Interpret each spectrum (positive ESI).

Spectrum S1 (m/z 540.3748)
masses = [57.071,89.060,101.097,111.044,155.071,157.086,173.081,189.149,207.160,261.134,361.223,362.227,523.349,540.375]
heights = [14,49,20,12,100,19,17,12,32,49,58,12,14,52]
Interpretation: C26H54NO10+; most likely C26H50O10 as [M+NH4]+. No structure assigned. (p = 0.97). RT 22.8 min.
Candidates for C26H50O10 [M+NH4]+, with the chance of each: bis[2-[2-(2-butoxyethoxy)ethoxy]ethyl] hexanedioate, CCCCOCCOCCOCCOC(=O)CCCCC(=O)OCCOCCOCCOCCCC, p=47%; other, p=53%
Annotated peaks: 57.071 C4H9+; 89.060 C4H9O2+; 101.097 C6H13O+; 111.044 C6H7O2+; 155.071 C8H11O3+; 157.086 C8H13O3+; 173.081 C8H13O4+; 189.149 C10H21O3+; 207.160 C10H23O4+; 261.134 C12H21O6+; 523.349 C26H51O10+ (NH3 lost); 540.375 C26H54NO10+ (precursor)

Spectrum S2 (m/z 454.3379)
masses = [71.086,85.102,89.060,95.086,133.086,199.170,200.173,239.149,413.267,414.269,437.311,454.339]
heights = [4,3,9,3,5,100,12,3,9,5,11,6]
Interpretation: C22H48NO8+; most likely C22H44O8 as [M+NH4]+. No structure assigned. (p = 0.97). RT 22.4 min.
Candidates for C22H44O8 [M+NH4]+, with the chance of each: CCCCCCCCCC(=O)OCCOCCOCCOCCOCCOCCO, p=44%; other, p=56%
Annotated peaks: 89.060 C4H9O2+; 133.086 C6H13O3+; 199.170 C12H23O2+; 454.339 C22H48NO8+ (precursor)

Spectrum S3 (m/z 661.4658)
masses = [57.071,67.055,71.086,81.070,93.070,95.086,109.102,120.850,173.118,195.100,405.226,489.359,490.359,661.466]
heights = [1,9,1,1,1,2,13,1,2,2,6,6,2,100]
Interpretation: C37H66NaO8+; most likely C37H66O8 as [M+Na]+. No structure assigned. Class: Glycerolipids. (p = 0.95). RT 22.3 min.
Annotated peaks: 57.071 C4H9+; 67.055 C5H7+; 71.086 C5H11+; 81.070 C6H9+; 93.070 C7H9+; 95.086 C7H11+; 109.102 C8H13+; 173.118 C9H17O3+; 195.100 C9H16NaO3+; 405.226 C21H34NaO6+; 489.359 C30H49O5+; 661.466 C37H66NaO8+ (precursor)

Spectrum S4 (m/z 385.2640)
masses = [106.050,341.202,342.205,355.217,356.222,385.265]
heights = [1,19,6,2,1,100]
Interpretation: Brilliant Green Cation, CCN(CC)c1ccc(C(=C2C=CC(=[N+](CC)CC)C=C2)c2ccccc2)cc1; C27H33N2, [M]+. No standard was run. Class: Benzene and substituted derivatives. (p = 0.93). RT 22.5 min.
Candidates for C27H33N2 [M]+, with the chance of each: Brilliant Green Cation, CCN(CC)c1ccc(C(=C2C=CC(=[N+](CC)CC)C=C2)c2ccccc2)cc1, p=93%; other, p=7%
Annotated peaks: 341.202 C24H25N2+ (C3H8 lost); 385.265 C27H33N2+ (precursor)

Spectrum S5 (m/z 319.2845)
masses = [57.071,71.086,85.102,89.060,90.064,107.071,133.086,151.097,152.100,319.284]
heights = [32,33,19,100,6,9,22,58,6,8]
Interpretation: The ion is C18H39O4+. Class: Organooxygen compounds. (p = 1.00). RT 22.6 min.
Annotated peaks: 57.071 C4H9+; 71.086 C5H11+; 85.102 C6H13+; 107.071 C4H11O3+; 151.097 C6H15O4+; 319.284 C18H39O4+ (precursor)

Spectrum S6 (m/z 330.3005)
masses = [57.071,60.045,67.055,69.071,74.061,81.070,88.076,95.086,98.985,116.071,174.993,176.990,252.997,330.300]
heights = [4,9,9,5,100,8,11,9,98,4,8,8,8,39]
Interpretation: The ion is C19H40NO3+. (p = 0.99). RT 22.5 min.
Annotated peaks: 60.045 C2H6NO+; 67.055 C5H7+; 69.071 C5H9+; 74.061 C3H8NO+; 81.070 C6H9+; 88.076 C4H10NO+; 95.086 C7H11+; 116.071 C5H10NO2+; 330.300 C19H40NO3+ (precursor)

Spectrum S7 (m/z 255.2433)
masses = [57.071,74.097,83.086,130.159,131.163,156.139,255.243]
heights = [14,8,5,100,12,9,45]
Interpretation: C15H31N2O+; most likely C15H30N2O as [M+H]+. No structure assigned. Class: Organic carbonic acids and derivatives. (p = 0.97). RT 22.7 min.
Candidates for C15H30N2O [M+H]+, with the chance of each: 1,1-dibutyl-3-cyclohexylurea, CCCCN(CCCC)C(=O)NC1CCCCC1, p=32%; 3-cyclohexyl-1,1-bis(2-methylpropyl)urea, CC(C)CN(CC(C)C)C(=O)NC1CCCCC1, p=17%; other, p=51%
Annotated peaks: 57.071 C4H9+; 74.097 C4H12N+; 83.086 C6H11+; 130.159 C8H20N+; 156.139 C9H18NO+ (C6H13N lost); 255.243 C15H31N2O+ (precursor)

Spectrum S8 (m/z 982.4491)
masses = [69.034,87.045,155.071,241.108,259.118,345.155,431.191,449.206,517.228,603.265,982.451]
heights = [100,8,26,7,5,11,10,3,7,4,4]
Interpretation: C44H72NO23+; most likely C44H68O23 as [M+NH4]+. No structure assigned. (p = 0.90). RT 22.3 min.
Candidates for C44H68O23 [M+NH4]+, with the chance of each: CC(O)CC(=O)OC(C)CC(=O)OC(C)CC(=O)OC(C)CC(=O)OC(C)CC(=O)OC(C)CC(=O)OC(C)CC(=O)OC(C)CC(=O)OC(C)CC(=O)OC(C)CC(=O)OC(C)CC(=O)O (in silico), p=19%; other, p=81%
Annotated peaks: 69.034 C4H5O+; 87.045 C4H7O2+; 155.071 C8H11O3+; 241.108 C12H17O5+; 259.118 C12H19O6+; 345.155 C16H25O8+; 982.451 C44H72NO23+ (precursor)

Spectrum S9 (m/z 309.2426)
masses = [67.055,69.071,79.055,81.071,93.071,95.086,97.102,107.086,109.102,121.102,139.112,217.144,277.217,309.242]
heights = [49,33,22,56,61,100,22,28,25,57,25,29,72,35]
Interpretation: The ion is C19H33O3+. Class: Fatty Acyls. (p = 1.00). RT 22.8 min.
Annotated peaks: 67.055 C5H7+; 69.071 C5H9+; 79.055 C6H7+; 81.071 C6H9+; 93.071 C7H9+; 95.086 C7H11+; 97.102 C7H13+; 107.086 C8H11+; 109.102 C8H13+; 121.102 C9H13+; 139.112 C9H15O+; 277.217 C18H29O2+ (CH4O lost); 309.242 C19H33O3+ (precursor)

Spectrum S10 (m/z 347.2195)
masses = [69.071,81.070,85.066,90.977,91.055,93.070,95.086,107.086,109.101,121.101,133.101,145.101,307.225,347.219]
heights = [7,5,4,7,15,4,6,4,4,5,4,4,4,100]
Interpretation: The ion is C19H32NaO4+. Another ion of the same compound would help confirm this. (p = 0.90). RT 22.7 min.
Annotated peaks: 69.071 C5H9+; 81.070 C6H9+; 85.066 C5H9O+; 91.055 C7H7+; 93.070 C7H9+; 95.086 C7H11+; 107.086 C8H11+; 109.101 C8H13+; 121.101 C9H13+; 133.101 C10H13+; 347.219 C19H32NaO4+ (precursor)

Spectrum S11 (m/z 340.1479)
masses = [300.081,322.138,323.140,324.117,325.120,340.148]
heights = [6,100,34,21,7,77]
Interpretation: No annotation. RT 22.6 min.

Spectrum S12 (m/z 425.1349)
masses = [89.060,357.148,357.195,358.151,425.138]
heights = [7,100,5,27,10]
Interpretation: Unassigned. RT 22.2 min.

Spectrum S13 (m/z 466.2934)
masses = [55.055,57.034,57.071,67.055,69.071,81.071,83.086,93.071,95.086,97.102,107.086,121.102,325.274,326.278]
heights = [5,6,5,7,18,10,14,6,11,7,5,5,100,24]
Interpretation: Level 3: LPE 17:1 | C22H44NO7P | [M+H]+. Double-bond position and branching are not determined. RT 22.4 min.
Annotated peaks: 55.055 C4H7+; 57.034 C3H5O+; 57.071 C4H9+; 67.055 C5H7+; 69.071 C5H9+; 81.071 C6H9+; 83.086 C6H11+; 93.071 C7H9+; 95.086 C7H11+; 97.102 C7H13+; 107.086 C8H11+; 121.102 C9H13+; 325.274 C20H37O3+

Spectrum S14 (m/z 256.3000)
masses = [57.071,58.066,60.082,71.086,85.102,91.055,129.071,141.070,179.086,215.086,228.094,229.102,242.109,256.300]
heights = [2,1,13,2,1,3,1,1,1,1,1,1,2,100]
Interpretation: Trimethyltetradecylammonium, CCCCCCCCCCCCCC[N+](C)(C)C or a close isomer (C17H38N, [M]+). Class: Organonitrogen compounds. (p = 0.90). RT 22.5 min.
Candidates for C17H38N [M]+, with the chance of each: Trimethyltetradecylammonium, CCCCCCCCCCCCCC[N+](C)(C)C, p=90%; other, p=10%
Annotated peaks: 57.071 C4H9+; 58.066 C3H8N+; 60.082 C3H10N+; 71.086 C5H11+; 85.102 C6H13+; 256.300 C17H38N+ (precursor)

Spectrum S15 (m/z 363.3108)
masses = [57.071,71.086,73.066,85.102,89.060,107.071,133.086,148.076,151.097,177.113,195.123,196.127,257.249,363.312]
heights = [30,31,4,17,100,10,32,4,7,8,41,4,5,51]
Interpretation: [M+H]+ of 3,6,9,12-Tetraoxatetracosan-1-ol (C20H42O5); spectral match. CCCCCCCCCCCCOCCOCCOCCOCCO Chain, branch and double-bond positions are not determined. RT 22.7 min.
Annotated peaks: 57.071 C4H9+; 71.086 C5H11+; 73.066 C4H9O+; 85.102 C6H13+; 107.071 C4H11O3+; 151.097 C6H15O4+; 195.123 C8H19O5+; 257.249 C16H33O2+; 363.312 C20H43O5+ (precursor)

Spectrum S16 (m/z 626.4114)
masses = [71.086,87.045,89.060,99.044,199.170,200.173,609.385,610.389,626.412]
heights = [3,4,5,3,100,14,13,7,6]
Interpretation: C30H60NO12+; most likely C30H56O12 as [M+NH4]+. No structure assigned. (p = 0.97). RT 22.2 min.
Annotated peaks: 87.045 C4H7O2+; 89.060 C4H9O2+; 199.170 C12H23O2+; 609.385 C30H57O12+ (NH3 lost); 626.412 C30H60NO12+ (precursor)

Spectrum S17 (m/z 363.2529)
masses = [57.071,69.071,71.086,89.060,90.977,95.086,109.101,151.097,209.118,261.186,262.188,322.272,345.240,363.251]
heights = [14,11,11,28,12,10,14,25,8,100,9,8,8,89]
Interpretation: Not annotated. RT 22.6 min.

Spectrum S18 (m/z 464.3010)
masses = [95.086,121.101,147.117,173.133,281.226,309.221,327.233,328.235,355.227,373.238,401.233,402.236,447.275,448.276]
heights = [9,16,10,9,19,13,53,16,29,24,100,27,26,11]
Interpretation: C26H42NO6+; most likely C26H38O6 as [M+NH4]+. No structure assigned. (p = 0.99). RT 22.5 min.
Annotated peaks: 95.086 C7H11+; 121.101 C9H13+; 147.117 C11H15+; 173.133 C13H17+; 327.233 C22H31O2+; 355.227 C23H31O3+; 373.238 C23H33O4+ (C3H9NO2 lost); 401.233 C24H33O5+ (C2H9NO lost); 447.275 C26H39O6+ (NH3 lost)

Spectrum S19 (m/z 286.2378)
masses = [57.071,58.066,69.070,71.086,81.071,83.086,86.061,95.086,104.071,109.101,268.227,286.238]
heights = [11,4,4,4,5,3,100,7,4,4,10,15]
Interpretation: C16H32NO3+; most likely C16H31NO3 as [M+H]+. No structure assigned. (p = 0.96). RT 22.4 min.
Annotated peaks: 57.071 C4H9+; 71.086 C5H11+; 81.071 C6H9+; 86.061 C4H8NO+; 95.086 C7H11+; 286.238 C16H32NO3+ (precursor)

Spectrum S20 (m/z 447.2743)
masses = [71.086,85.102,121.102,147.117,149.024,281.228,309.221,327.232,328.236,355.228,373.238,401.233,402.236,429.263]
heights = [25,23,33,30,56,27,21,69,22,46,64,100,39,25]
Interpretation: The ion is C26H39O6+. (p = 0.99). RT 22.5 min.
Annotated peaks: 71.086 C5H11+; 85.102 C6H13+; 121.102 C9H13+; 147.117 C11H15+; 149.024 C8H5O3+; 281.228 C21H29+; 327.232 C22H31O2+; 355.228 C23H31O3+ (C3H8O3 lost); 373.238 C23H33O4+ (C3H6O2 lost); 401.233 C24H33O5+ (C2H6O lost)

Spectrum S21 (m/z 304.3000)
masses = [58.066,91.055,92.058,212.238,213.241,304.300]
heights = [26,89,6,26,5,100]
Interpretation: Benzododecinium, CCCCCCCCCCCC[N+](C)(C)Cc1ccccc1 or a close isomer (C21H38N, [M]+). Class: Benzene and substituted derivatives. (p = 0.97). RT 22.5 min.
Candidates for C21H38N [M]+, with the chance of each: Benzododecinium, CCCCCCCCCCCC[N+](C)(C)Cc1ccccc1, p=97%; other, p=3%
Annotated peaks: 58.066 C3H8N+; 91.055 C7H7+; 212.238 C14H30N+ (C7H8 lost); 304.300 C21H38N+ (precursor)

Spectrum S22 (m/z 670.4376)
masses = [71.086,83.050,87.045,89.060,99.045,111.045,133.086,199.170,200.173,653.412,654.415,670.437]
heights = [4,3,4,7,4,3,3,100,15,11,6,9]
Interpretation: C32H64NO13+; most likely C32H60O13 as [M+NH4]+. No structure assigned. Class: Furofurans. (p = 0.97). RT 22.2 min.
Candidates for C32H60O13 [M+NH4]+, with the chance of each: CCCCCCCCCC(=O)OCCOCCOCCOCCOCCOCCOCCOCCOC(=O)CCCCC(=O)O, p=8%; CCCCCCCCCC(=O)OCCOCCOCCOCCOCCOCCOCCOCCOC1COC2C(O)COC12 (in silico), p=5%; other, p=87%
Annotated peaks: 87.045 C4H7O2+; 89.060 C4H9O2+; 199.170 C12H23O2+; 653.412 C32H61O13+ (NH3 lost); 670.437 C32H64NO13+ (precursor)

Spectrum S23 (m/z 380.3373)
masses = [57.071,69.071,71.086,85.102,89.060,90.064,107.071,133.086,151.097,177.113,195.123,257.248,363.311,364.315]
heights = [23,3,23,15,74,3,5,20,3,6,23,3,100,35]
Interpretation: 3,6,9,12-Tetraoxatetracosan-1-ol, CCCCCCCCCCCCOCCOCCOCCOCCO or a close isomer (C20H42O5, [M+NH4]+). Class: Organooxygen compounds. (p = 0.96). RT 22.7 min.
Candidates for C20H42O5 [M+NH4]+, with the chance of each: 3,6,9,12-Tetraoxatetracosan-1-ol, CCCCCCCCCCCCOCCOCCOCCOCCO, p=48%; 2-[2-[2-[2-(9-methylundecoxy)ethoxy]ethoxy]ethoxy]ethanol, CCC(C)CCCCCCCCOCCOCCOCCOCCO, p=3%; 2-[2-[2-[2-(10-methylundecoxy)ethoxy]ethoxy]ethoxy]ethanol, CC(C)CCCCCCCCCOCCOCCOCCOCCO, p=3%; other, p=46%
Annotated peaks: 57.071 C4H9+; 71.086 C5H11+; 85.102 C6H13+; 107.071 C4H11O3+; 195.123 C8H19O5+; 363.311 C20H43O5+ (NH3 lost)

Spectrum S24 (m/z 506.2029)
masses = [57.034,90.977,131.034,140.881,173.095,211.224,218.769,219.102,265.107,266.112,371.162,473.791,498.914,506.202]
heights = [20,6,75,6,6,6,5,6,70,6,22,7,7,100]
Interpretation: C25H32NO10+; most likely C25H28O10 as [M+NH4]+. No structure assigned. (p = 0.90). RT 22.4 min.
Candidates for C25H28O10 [M+NH4]+, with the chance of each: CC(C)(c1ccc(OCC(COC=O)OC=O)cc1)c1ccc(OCC(COC=O)OC=O)cc1 (in silico), p=21%; other, p=79%
Annotated peaks: 57.034 C3H5O+; 131.034 C5H7O4+; 219.102 C13H15O3+; 265.107 C14H17O5+; 506.202 C25H32NO10+ (precursor)

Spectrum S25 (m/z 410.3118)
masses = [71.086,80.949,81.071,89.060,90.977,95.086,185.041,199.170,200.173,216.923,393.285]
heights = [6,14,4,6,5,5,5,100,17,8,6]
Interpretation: C20H44NO7+; most likely C20H40O7 as [M+NH4]+. No structure assigned. Class: Fatty Acyls. (p = 0.95). RT 22.4 min.
Candidates for C20H40O7 [M+NH4]+, with the chance of each: CCCCCCCCCC(=O)OCCOCCOCCOCCOCCO, p=41%; other, p=59%
Annotated peaks: 71.086 C5H11+; 81.071 C6H9+; 89.060 C4H9O2+; 95.086 C7H11+; 199.170 C12H23O2+

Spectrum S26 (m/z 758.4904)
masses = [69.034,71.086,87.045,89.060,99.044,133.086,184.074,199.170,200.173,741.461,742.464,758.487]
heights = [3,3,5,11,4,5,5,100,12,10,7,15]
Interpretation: C36H72NO15+; most likely C36H68O15 as [M+NH4]+. No structure assigned. (p = 0.96). RT 22.3 min.
Candidates for C36H68O15 [M+NH4]+, with the chance of each: CCCCCCCCCC(=O)OCCOCCOCCOCCOCCOCCOCCOCCOCCOCCOC(=O)CCCCC(=O)O, p=43%; other, p=57%
Annotated peaks: 87.045 C4H7O2+; 89.060 C4H9O2+; 133.086 C6H13O3+; 199.170 C12H23O2+; 758.487 C36H72NO15+ (precursor)

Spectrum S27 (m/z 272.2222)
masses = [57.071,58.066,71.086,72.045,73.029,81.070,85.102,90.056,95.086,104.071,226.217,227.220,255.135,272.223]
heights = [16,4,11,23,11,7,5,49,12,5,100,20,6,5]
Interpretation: C15H30NO3+; most likely C15H29NO3 as [M+H]+. No structure assigned. Class: Carboxylic acids and derivatives. (p = 0.87). RT 22.8 min.
Annotated peaks: 57.071 C4H9+; 58.066 C3H8N+; 71.086 C5H11+; 72.045 C3H6NO+; 73.029 C3H5O2+; 81.070 C6H9+; 85.102 C6H13+; 90.056 C3H8NO2+; 95.086 C7H11+; 104.071 C4H10NO2+; 226.217 C14H28NO+ (CH2O2 lost); 272.223 C15H30NO3+ (precursor)

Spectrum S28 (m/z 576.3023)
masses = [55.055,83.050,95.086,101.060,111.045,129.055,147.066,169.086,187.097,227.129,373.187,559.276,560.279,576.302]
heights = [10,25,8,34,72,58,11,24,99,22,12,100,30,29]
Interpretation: C27H46NO12+; most likely C27H42O12 as [M+NH4]+. No structure assigned. (p = 0.90). RT 22.3 min.
Annotated peaks: 55.055 C4H7+; 83.050 C5H7O+; 95.086 C7H11+; 101.060 C5H9O2+; 111.045 C6H7O2+; 129.055 C6H9O3+; 147.066 C6H11O4+; 169.086 C9H13O3+; 187.097 C9H15O4+; 227.129 C12H19O4+; 373.187 C18H29O8+; 559.276 C27H43O12+ (NH3 lost); 576.302 C27H46NO12+ (precursor)

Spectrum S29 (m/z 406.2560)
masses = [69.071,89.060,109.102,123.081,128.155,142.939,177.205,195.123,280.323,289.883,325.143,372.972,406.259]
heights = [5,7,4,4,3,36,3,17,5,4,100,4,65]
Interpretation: Unassigned. RT 22.2 min.

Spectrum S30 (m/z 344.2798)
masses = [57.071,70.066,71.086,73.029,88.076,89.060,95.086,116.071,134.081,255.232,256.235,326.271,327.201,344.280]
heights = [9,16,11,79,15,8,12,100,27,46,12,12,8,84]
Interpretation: The ion is C19H38NO4+. Class: Fatty Acyls. (p = 1.00). RT 22.4 min.
Annotated peaks: 57.071 C4H9+; 70.066 C4H8N+; 71.086 C5H11+; 73.029 C3H5O2+; 88.076 C4H10NO+; 95.086 C7H11+; 116.071 C5H10NO2+; 134.081 C5H12NO3+; 255.232 C16H31O2+ (C3H7NO2 lost); 326.271 C19H36NO3+ (H2O lost); 344.280 C19H38NO4+ (precursor)

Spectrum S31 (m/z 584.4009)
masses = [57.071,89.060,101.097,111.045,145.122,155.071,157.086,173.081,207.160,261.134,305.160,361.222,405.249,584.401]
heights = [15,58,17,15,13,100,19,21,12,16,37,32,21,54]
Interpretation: C28H58NO11+; most likely C28H54O11 as [M+NH4]+. No structure assigned. (p = 0.98). RT 22.7 min.
Candidates for C28H54O11 [M+NH4]+, with the chance of each: CCCCOCCOCCOCCOCCOC(=O)CCCCC(=O)OCCOCCOCCOCCCC (in silico), p=17%; other, p=83%
Annotated peaks: 57.071 C4H9+; 89.060 C4H9O2+; 101.097 C6H13O+; 111.045 C6H7O2+; 145.122 C8H17O2+; 155.071 C8H11O3+; 157.086 C8H13O3+; 173.081 C8H13O4+; 207.160 C10H23O4+; 261.134 C12H21O6+; 305.160 C14H25O7+; 584.401 C28H58NO11+ (precursor)

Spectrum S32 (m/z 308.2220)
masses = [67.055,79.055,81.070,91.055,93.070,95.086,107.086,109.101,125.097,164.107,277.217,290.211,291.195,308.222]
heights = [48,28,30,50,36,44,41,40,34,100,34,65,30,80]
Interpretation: The ion is C18H30NO3+. (p = 0.97). RT 22.5 min.
Annotated peaks: 67.055 C5H7+; 79.055 C6H7+; 81.070 C6H9+; 91.055 C7H7+; 93.070 C7H9+; 95.086 C7H11+; 107.086 C8H11+; 109.101 C8H13+; 125.097 C8H13O+; 164.107 C10H14NO+; 308.222 C18H30NO3+ (precursor)

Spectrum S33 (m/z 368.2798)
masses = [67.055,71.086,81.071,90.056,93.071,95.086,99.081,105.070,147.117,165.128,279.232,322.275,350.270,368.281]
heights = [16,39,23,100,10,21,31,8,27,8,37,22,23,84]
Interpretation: The ion is C21H38NO4+. Class: Carboxylic acids and derivatives. (p = 1.00). RT 22.5 min.
Annotated peaks: 67.055 C5H7+; 71.086 C5H11+; 81.071 C6H9+; 90.056 C3H8NO2+; 93.071 C7H9+; 95.086 C7H11+; 99.081 C6H11O+; 105.070 C8H9+; 147.117 C11H15+; 165.128 C11H17O+; 279.232 C18H31O2+ (C3H7NO2 lost); 322.275 C20H36NO2+ (CH2O2 lost); 350.270 C21H36NO3+ (H2O lost); 368.281 C21H38NO4+ (precursor)

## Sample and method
Source: Cyrtopodium glutiniferum
Instrument: Q Exactive Plus
Preparation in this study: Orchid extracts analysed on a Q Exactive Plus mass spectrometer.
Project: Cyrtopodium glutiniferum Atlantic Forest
